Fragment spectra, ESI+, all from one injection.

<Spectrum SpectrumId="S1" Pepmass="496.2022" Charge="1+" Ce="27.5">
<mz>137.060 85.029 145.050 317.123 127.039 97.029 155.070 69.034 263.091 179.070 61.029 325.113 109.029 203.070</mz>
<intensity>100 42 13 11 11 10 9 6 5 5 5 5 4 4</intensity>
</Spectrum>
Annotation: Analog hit: Benzyl gentiobioside | OCC1OC(OCC2OC(OCc3ccccc3)C(O)C(O)C2O)C(O)C(O)C1O | [M+NH4]+ | delta +46.0055 | +CH2O2. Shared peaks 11, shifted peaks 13. Formula C20H30O13, [M+NH4]+. Treat the relationship as a lead only.
Peak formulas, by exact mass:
  325.113 C12H21O10+
  317.123 C14H21O8+
  263.091 C14H15O5+
  203.070 C12H11O3+
  179.070 C10H11O3+
  145.050 C6H9O4+
  137.060 C8H9O2+
  127.039 C6H7O3+
  109.029 C6H5O2+
  97.029 C5H5O2+
  85.029 C4H5O2+
  69.034 C4H5O+
  61.029 C2H5O2+

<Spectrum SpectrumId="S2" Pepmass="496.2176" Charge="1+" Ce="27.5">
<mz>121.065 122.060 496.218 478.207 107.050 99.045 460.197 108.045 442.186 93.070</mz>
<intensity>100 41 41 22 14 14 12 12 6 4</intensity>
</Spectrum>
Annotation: The ion is C24H34NO10+. Confidence 0.97.
Peak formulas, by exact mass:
  496.218 C24H34NO10+ (precursor)
  478.207 C24H32NO9+ (H2O lost)
  460.197 C24H30NO8+ (2 H2O lost)
  442.186 C24H28NO7+ (3 H2O lost)
  122.060 C7H8NO+
  121.065 C8H9O+
  108.045 C6H6NO+
  107.050 C7H7O+
  99.045 C5H7O2+
  93.070 C7H9+

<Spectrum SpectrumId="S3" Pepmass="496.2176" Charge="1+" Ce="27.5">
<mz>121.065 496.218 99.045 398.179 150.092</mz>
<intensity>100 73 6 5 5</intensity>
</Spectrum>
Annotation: Ion formula probably C24H34NO10+. Confidence 0.64.
Peak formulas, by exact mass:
  496.218 C24H34NO10+ (precursor)
  150.092 C9H12NO+
  121.065 C8H9O+
  99.045 C5H7O2+

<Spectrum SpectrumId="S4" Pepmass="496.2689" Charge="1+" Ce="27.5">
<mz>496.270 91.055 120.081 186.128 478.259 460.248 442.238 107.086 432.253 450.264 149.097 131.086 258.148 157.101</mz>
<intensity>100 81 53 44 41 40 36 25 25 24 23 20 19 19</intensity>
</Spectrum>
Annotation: The ion is C29H38NO6+. Confidence 1.00.
Peak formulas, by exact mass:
  496.270 C29H38NO6+ (precursor)
  478.259 C29H36NO5+ (H2O lost)
  460.248 C29H34NO4+ (2 H2O lost)
  450.264 C28H36NO4+ (CH2O2 lost)
  442.238 C29H32NO3+ (3 H2O lost)
  432.253 C28H34NO3+ (CH2O2 + H2O lost)
  258.148 C16H20NO2+
  186.128 C13H16N+
  157.101 C12H13+
  149.097 C10H13O+
  131.086 C10H11+
  120.081 C8H10N+
  107.086 C8H11+
  91.055 C7H7+

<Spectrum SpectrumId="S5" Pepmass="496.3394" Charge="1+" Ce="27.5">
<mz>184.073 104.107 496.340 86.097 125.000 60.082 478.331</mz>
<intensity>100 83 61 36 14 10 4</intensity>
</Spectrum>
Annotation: Fragments are those of a lysophosphatidylcholine. Mass fits LPC 16:0, C24H50NO7P, as [M+H]+. Branching and the place of the chain on the backbone are not determined.
Peak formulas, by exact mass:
  496.340 C24H51NO7P+ (precursor)
  478.331 C24H49NO6P+ (H2O lost)
  184.073 C5H15NO4P+
  125.000 C2H6O4P+
  104.107 C5H14NO+
  86.097 C5H12N+
  60.082 C3H10N+

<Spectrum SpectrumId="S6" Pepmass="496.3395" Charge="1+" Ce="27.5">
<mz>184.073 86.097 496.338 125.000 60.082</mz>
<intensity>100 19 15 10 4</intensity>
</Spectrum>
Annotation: Level 3: LPC 16:0 | C24H50NO7P | [M+H]+.
Peak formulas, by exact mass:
  496.338 C24H51NO7P+ (precursor)
  184.073 C5H15NO4P+
  125.000 C2H6O4P+
  86.097 C5H12N+
  60.082 C3H10N+

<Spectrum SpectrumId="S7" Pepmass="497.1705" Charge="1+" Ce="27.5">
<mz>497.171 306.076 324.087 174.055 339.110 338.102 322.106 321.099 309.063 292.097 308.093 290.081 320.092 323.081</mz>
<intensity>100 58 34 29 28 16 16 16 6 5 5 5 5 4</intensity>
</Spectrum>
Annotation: The ion is C29H25N2O6+. Confidence 0.94.
Peak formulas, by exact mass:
  497.171 C29H25N2O6+ (precursor)
  339.110 C19H17NO5+•
  338.102 C19H16NO5+
  324.087 C18H14NO5+
  323.081 C21H11N2O2+
  322.106 C19H16NO4+
  321.099 C19H15NO4+•
  320.092 C19H14NO4+
  309.063 C17H11NO5+•
  308.093 C18H14NO4+
  306.076 C18H12NO4+
  292.097 C18H14NO3+
  290.081 C18H12NO3+
  174.055 C10H8NO2+

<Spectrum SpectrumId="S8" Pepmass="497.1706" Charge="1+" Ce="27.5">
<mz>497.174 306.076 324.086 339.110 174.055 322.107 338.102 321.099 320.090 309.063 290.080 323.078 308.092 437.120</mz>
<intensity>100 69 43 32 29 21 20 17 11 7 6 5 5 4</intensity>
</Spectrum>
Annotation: The ion is C29H25N2O6+. Confidence 0.94.
Peak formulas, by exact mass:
  497.174 C29H25N2O6+ (precursor)
  339.110 C19H17NO5+•
  338.102 C19H16NO5+
  324.086 C18H14NO5+
  322.107 C19H16NO4+
  321.099 C19H15NO4+•
  308.092 C18H14NO4+
  306.076 C18H12NO4+
  290.080 C18H12NO3+
  174.055 C10H8NO2+

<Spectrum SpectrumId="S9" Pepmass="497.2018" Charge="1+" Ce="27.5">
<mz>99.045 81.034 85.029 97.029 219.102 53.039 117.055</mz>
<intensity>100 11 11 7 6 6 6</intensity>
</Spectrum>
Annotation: The ion is C24H33O11+. Confidence 0.97.
Peak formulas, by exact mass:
  219.102 C13H15O3+
  117.055 C5H9O3+
  99.045 C5H7O2+
  97.029 C5H5O2+
  85.029 C4H5O2+
  81.034 C5H5O+
  53.039 C4H5+

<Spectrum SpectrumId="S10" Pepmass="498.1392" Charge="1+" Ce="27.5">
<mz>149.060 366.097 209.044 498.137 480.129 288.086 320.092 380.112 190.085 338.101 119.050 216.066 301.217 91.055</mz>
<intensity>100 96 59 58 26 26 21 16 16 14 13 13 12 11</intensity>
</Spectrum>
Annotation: Ion formula probably C25H24NO10+. Confidence 0.85.
Peak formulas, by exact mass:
  498.137 C25H24NO10+ (precursor)
  480.129 C25H22NO9+ (H2O lost)
  380.112 C21H18NO6+
  366.097 C20H16NO6+
  338.101 C16H18O8+•
  320.092 C19H14NO4+
  288.086 C15H14NO5+
  216.066 C12H10NO3+
  209.044 C10H9O5+
  190.085 C11H12NO2+
  149.060 C9H9O2+
  119.050 C8H7O+
  91.055 C7H7+

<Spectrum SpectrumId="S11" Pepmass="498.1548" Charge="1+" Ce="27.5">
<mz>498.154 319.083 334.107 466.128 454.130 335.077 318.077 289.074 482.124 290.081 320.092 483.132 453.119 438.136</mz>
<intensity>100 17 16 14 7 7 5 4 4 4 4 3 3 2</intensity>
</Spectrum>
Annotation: The ion is C29H24NO7+. Confidence 0.98.
Peak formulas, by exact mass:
  498.154 C29H24NO7+ (precursor)
  483.132 C28H21NO7+•
  482.124 C28H20NO7+ (CH4 lost)
  466.128 C28H20NO6+ (CH4O lost)
  454.130 C27H20NO6+ (C2H4O lost)
  453.119 C27H19NO6+•
  438.136 C27H20NO5+ (C2H4O2 lost)
  334.107 C20H16NO4+
  320.092 C19H14NO4+
  319.083 C19H13NO4+•
  318.077 C19H12NO4+
  290.081 C18H12NO3+
  289.074 C18H11NO3+•

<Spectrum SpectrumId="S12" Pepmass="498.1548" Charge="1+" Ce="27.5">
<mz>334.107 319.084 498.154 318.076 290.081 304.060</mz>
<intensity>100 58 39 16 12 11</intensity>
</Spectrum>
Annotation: The ion is C29H24NO7+. Likely class: Benzophenanthridine alkaloids. Confidence 0.96.
Peak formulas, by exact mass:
  498.154 C29H24NO7+ (precursor)
  334.107 C20H16NO4+
  319.084 C19H13NO4+•
  318.076 C19H12NO4+
  304.060 C18H10NO4+
  290.081 C18H12NO3+

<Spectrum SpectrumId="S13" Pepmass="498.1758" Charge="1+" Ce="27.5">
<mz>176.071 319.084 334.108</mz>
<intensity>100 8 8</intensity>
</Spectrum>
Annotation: Ion formula probably C26H28NO9+. Confidence 0.68.
Peak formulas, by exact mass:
  334.108 C20H16NO4+
  176.071 C10H10NO2+

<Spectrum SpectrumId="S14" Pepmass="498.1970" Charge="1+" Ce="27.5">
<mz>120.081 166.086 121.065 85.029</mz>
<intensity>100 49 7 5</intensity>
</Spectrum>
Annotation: The ion is C23H32NO11+. Confidence 0.94.
Peak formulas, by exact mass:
  166.086 C9H12NO2+
  121.065 C8H9O+
  120.081 C8H10N+
  85.029 C4H5O2+

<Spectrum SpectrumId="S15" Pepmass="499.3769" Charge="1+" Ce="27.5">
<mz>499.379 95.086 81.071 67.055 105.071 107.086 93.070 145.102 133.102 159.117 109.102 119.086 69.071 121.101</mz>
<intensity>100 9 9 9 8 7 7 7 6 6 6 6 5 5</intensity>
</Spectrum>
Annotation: The ion is C32H51O4+. Likely class: Prenol lipids. Confidence 1.00.
Peak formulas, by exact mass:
  499.379 C32H51O4+ (precursor)
  159.117 C12H15+
  145.102 C11H13+
  133.102 C10H13+
  121.101 C9H13+
  119.086 C9H11+
  109.102 C8H13+
  107.086 C8H11+
  105.071 C8H9+
  95.086 C7H11+
  93.070 C7H9+
  81.071 C6H9+
  69.071 C5H9+
  67.055 C5H7+

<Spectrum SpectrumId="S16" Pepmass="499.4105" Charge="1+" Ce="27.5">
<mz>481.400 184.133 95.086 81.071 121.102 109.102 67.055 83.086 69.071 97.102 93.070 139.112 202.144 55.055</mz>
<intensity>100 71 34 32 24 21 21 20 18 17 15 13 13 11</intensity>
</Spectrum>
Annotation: Likely formula C28H54N2O5 ([M+H]+, ion C28H55N2O5+). Confidence 0.79.
Peak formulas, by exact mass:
  481.400 C28H53N2O4+ (H2O lost)
  202.144 C10H20NO3+
  184.133 C10H18NO2+
  139.112 C9H15O+
  121.102 C9H13+
  109.102 C8H13+
  97.102 C7H13+
  95.086 C7H11+
  93.070 C7H9+
  83.086 C6H11+
  81.071 C6H9+
  69.071 C5H9+
  67.055 C5H7+
  55.055 C4H7+

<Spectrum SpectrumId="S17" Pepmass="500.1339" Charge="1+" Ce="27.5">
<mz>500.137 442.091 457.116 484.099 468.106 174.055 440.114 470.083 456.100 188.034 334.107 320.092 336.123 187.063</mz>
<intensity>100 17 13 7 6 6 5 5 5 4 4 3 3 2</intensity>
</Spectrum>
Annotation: Likely formula C28H21NO8 ([M+H]+, ion C28H22NO8+). Confidence 0.96.
Peak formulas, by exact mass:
  500.137 C28H22NO8+ (precursor)
  468.106 C27H18NO7+ (CH4O lost)
  457.116 C26H19NO7+•
  442.091 C25H16NO7+ (C3H6O lost)
  440.114 C26H18NO6+ (C2H4O2 lost)
  336.123 C20H18NO4+
  334.107 C20H16NO4+
  320.092 C19H14NO4+
  188.034 C10H6NO3+
  187.063 C11H9NO2+•
  174.055 C10H8NO2+

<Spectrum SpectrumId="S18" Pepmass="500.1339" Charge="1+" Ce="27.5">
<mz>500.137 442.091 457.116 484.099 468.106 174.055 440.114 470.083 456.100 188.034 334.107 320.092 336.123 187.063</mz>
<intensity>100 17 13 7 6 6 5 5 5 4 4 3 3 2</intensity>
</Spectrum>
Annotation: Likely formula C28H21NO8 ([M+H]+, ion C28H22NO8+). Confidence 0.96.
Peak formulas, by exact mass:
  500.137 C28H22NO8+ (precursor)
  468.106 C27H18NO7+ (CH4O lost)
  457.116 C26H19NO7+•
  442.091 C25H16NO7+ (C3H6O lost)
  440.114 C26H18NO6+ (C2H4O2 lost)
  336.123 C20H18NO4+
  334.107 C20H16NO4+
  320.092 C19H14NO4+
  188.034 C10H6NO3+
  187.063 C11H9NO2+•
  174.055 C10H8NO2+

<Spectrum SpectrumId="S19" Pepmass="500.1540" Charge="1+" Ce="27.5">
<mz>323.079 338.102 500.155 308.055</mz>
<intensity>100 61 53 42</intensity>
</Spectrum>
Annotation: Likely formula C25H25NO10 ([M+H]+, ion C25H26NO10+). Confidence 0.92.
Peak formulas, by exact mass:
  500.155 C25H26NO10+ (precursor)
  338.102 C19H16NO5+
  323.079 C18H13NO5+•
  308.055 C17H10NO5+

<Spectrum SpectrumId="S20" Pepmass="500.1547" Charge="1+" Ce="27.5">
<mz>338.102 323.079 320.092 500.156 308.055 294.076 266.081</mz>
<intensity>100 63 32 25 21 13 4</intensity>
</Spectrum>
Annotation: The ion is C25H26NO10+. Confidence 0.92.
Peak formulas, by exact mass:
  500.156 C25H26NO10+ (precursor)
  338.102 C19H16NO5+
  323.079 C18H13NO5+•
  320.092 C19H14NO4+
  308.055 C17H10NO5+
  294.076 C17H12NO4+
  266.081 C16H12NO3+

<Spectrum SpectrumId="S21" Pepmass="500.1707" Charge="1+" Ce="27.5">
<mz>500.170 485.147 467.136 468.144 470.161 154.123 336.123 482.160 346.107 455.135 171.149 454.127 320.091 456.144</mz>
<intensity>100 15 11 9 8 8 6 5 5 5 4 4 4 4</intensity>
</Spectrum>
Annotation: The ion is C29H26NO7+. Confidence 0.94.
Peak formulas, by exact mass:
  500.170 C29H26NO7+ (precursor)
  485.147 C28H23NO7+•
  482.160 C29H24NO6+ (H2O lost)
  470.161 C28H24NO6+ (CH2O lost)
  468.144 C28H22NO6+ (CH4O lost)
  467.136 C28H21NO6+•
  456.144 C27H22NO6+ (C2H4O lost)
  455.135 C27H21NO6+•
  454.127 C27H20NO6+ (C2H6O lost)
  346.107 C21H16NO4+
  336.123 C20H18NO4+
  320.091 C19H14NO4+
  154.123 C9H16NO+

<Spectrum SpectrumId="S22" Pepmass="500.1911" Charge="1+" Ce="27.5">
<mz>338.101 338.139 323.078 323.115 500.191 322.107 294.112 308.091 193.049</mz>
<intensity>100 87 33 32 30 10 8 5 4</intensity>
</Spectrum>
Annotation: Ion formula probably C26H30NO9+. Confidence 0.75.
Peak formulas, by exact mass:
  500.191 C26H30NO9+ (precursor)
  338.139 C20H20NO4+
  338.101 C19H16NO5+
  323.115 C19H17NO4+•
  323.078 C18H13NO5+•
  322.107 C19H16NO4+
  308.091 C18H14NO4+
  294.112 C18H16NO3+
  193.049 C10H9O4+

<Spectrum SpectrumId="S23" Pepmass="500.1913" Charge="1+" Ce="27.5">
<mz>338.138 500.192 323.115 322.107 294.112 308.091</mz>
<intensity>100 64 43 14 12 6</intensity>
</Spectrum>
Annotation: The ion is C26H30NO9+. Confidence 0.99.
Peak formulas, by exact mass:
  500.192 C26H30NO9+ (precursor)
  338.138 C20H20NO4+
  323.115 C19H17NO4+•
  322.107 C19H16NO4+
  308.091 C18H14NO4+
  294.112 C18H16NO3+

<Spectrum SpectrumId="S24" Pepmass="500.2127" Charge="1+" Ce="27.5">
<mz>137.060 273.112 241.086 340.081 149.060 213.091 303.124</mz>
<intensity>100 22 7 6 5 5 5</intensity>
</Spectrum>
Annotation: Likely formula C23H30O11 ([M+NH4]+, ion C23H34NO11+). Confidence 0.94.
Candidates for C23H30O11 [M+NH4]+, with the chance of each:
  0.12 Hovetrichoside A, COc1cc(C(CO)C(OC2OC(CO)C(O)C(O)C2O)c2ccc(O)c(OC)c2)ccc1O
  0.11 COc1cc(C(CO)C(O)c2ccc(OC3OC(CO)C(O)C(O)C3O)c(OC)c2)ccc1O
  0.77 none of these
Peak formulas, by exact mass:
  303.124 C17H19O5+
  273.112 C16H17O4+
  241.086 C15H13O3+
  213.091 C14H13O2+
  149.060 C9H9O2+
  137.060 C8H9O2+

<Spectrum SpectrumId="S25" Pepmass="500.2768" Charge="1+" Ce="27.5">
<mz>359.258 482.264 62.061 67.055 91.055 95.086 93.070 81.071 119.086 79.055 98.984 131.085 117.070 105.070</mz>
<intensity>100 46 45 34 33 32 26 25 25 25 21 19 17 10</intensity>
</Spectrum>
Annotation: Level 3: LPE 20:5 | C25H42NO7P | [M+H]+. Double-bond position and branching are not determined.
Peak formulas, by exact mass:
  359.258 C23H35O3+
  131.085 C10H11+
  119.086 C9H11+
  117.070 C9H9+
  105.070 C8H9+
  98.984 H4O4P+
  95.086 C7H11+
  93.070 C7H9+
  91.055 C7H7+
  81.071 C6H9+
  79.055 C6H7+
  67.055 C5H7+
  62.061 C2H8NO+

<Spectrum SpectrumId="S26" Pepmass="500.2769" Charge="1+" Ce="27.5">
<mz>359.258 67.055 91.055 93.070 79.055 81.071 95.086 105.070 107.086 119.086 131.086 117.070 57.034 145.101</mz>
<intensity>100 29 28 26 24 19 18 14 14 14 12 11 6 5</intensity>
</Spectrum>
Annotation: Lipid: LPE 20:5 (C25H42NO7P, [M+H]+).
Peak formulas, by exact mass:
  359.258 C23H35O3+
  145.101 C11H13+
  131.086 C10H11+
  119.086 C9H11+
  117.070 C9H9+
  107.086 C8H11+
  105.070 C8H9+
  95.086 C7H11+
  93.070 C7H9+
  91.055 C7H7+
  81.071 C6H9+
  79.055 C6H7+
  67.055 C5H7+
  57.034 C3H5O+

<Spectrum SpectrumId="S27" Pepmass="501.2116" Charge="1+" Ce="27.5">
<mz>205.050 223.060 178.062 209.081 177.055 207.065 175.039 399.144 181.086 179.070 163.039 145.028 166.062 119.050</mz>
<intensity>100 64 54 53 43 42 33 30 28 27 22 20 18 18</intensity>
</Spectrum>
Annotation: The ion is C27H33O9+. Confidence 0.99.
Peak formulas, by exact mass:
  399.144 C22H23O7+
  223.060 C11H11O5+
  209.081 C11H13O4+
  207.065 C11H11O4+
  205.050 C11H9O4+
  181.086 C10H13O3+
  179.070 C10H11O3+
  178.062 C10H10O3+•
  177.055 C10H9O3+
  175.039 C10H7O3+
  166.062 C9H10O3+•
  163.039 C9H7O3+
  145.028 C9H5O2+
  119.050 C8H7O+

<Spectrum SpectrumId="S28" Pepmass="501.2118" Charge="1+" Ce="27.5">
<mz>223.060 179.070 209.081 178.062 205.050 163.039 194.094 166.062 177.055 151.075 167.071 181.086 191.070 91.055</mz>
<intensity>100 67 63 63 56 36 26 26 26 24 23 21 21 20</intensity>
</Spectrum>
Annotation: The ion is C27H33O9+. Confidence 0.99.
Peak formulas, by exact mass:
  223.060 C11H11O5+
  209.081 C11H13O4+
  205.050 C11H9O4+
  194.094 C11H14O3+•
  191.070 C11H11O3+
  181.086 C10H13O3+
  179.070 C10H11O3+
  178.062 C10H10O3+•
  177.055 C10H9O3+
  167.071 C9H11O3+
  166.062 C9H10O3+•
  163.039 C9H7O3+
  151.075 C9H11O2+
  91.055 C7H7+

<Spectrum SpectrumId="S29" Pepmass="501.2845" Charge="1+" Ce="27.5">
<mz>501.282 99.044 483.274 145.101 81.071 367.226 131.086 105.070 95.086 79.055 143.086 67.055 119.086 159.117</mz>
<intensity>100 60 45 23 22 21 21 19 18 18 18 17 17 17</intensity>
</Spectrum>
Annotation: The ion is C29H41O7+. Confidence 0.99.
Peak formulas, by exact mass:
  501.282 C29H41O7+ (precursor)
  483.274 C29H39O6+ (H2O lost)
  367.226 C24H31O3+
  159.117 C12H15+
  145.101 C11H13+
  143.086 C11H11+
  131.086 C10H11+
  119.086 C9H11+
  105.070 C8H9+
  99.044 C5H7O2+
  95.086 C7H11+
  81.071 C6H9+
  79.055 C6H7+
  67.055 C5H7+

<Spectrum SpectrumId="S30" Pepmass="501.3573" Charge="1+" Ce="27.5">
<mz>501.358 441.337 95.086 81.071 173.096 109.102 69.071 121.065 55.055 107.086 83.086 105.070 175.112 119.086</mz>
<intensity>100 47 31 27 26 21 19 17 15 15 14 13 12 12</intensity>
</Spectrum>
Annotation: The ion is C31H49O5+. Confidence 0.98.
Peak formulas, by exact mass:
  501.358 C31H49O5+ (precursor)
  441.337 C29H45O3+ (C2H4O2 lost)
  175.112 C12H15O+
  173.096 C12H13O+
  121.065 C8H9O+
  119.086 C9H11+
  109.102 C8H13+
  107.086 C8H11+
  105.070 C8H9+
  95.086 C7H11+
  83.086 C6H11+
  81.071 C6H9+
  69.071 C5H9+
  55.055 C4H7+

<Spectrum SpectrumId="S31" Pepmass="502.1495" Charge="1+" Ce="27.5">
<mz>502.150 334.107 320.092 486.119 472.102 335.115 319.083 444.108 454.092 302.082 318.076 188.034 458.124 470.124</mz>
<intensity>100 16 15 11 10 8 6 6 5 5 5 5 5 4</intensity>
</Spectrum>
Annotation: Likely formula C28H23NO8 ([M+H]+, ion C28H24NO8+). Confidence 0.97.
Peak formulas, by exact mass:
  502.150 C28H24NO8+ (precursor)
  486.119 C27H20NO8+ (CH4 lost)
  472.102 C26H18NO8+ (C2H6 lost)
  470.124 C27H20NO7+ (CH4O lost)
  458.124 C26H20NO7+ (C2H4O lost)
  454.092 C26H16NO7+ (C2H8O lost)
  444.108 C25H18NO7+ (C3H6O lost)
  335.115 C20H17NO4+•
  334.107 C20H16NO4+
  320.092 C19H14NO4+
  319.083 C19H13NO4+•
  318.076 C19H12NO4+
  302.082 C19H12NO3+
  188.034 C10H6NO3+

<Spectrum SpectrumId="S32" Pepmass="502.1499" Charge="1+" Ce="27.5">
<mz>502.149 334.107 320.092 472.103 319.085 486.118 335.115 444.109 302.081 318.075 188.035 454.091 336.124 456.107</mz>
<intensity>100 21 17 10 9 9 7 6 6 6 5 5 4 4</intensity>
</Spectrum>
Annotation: Likely formula C28H23NO8 ([M+H]+, ion C28H24NO8+). Confidence 0.95.
Peak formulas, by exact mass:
  502.149 C28H24NO8+ (precursor)
  486.118 C27H20NO8+ (CH4 lost)
  472.103 C26H18NO8+ (C2H6 lost)
  456.107 C26H18NO7+ (C2H6O lost)
  454.091 C26H16NO7+ (C2H8O lost)
  444.109 C25H18NO7+ (C3H6O lost)
  336.124 C20H18NO4+
  335.115 C20H17NO4+•
  334.107 C20H16NO4+
  320.092 C19H14NO4+
  319.085 C19H13NO4+•
  318.075 C19H12NO4+
  302.081 C19H12NO3+
  188.035 C10H6NO3+

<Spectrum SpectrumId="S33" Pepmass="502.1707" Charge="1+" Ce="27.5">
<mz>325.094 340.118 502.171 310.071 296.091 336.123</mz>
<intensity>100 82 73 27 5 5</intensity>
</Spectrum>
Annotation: The ion is C25H28NO10+. Confidence 0.99.
Peak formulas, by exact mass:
  502.171 C25H28NO10+ (precursor)
  340.118 C19H18NO5+
  336.123 C20H18NO4+
  325.094 C18H15NO5+•
  310.071 C17H12NO5+
  296.091 C17H14NO4+

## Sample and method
Organism listed for the study: Coptis chinensis
Mass spectrometer: Q Exactive
Study: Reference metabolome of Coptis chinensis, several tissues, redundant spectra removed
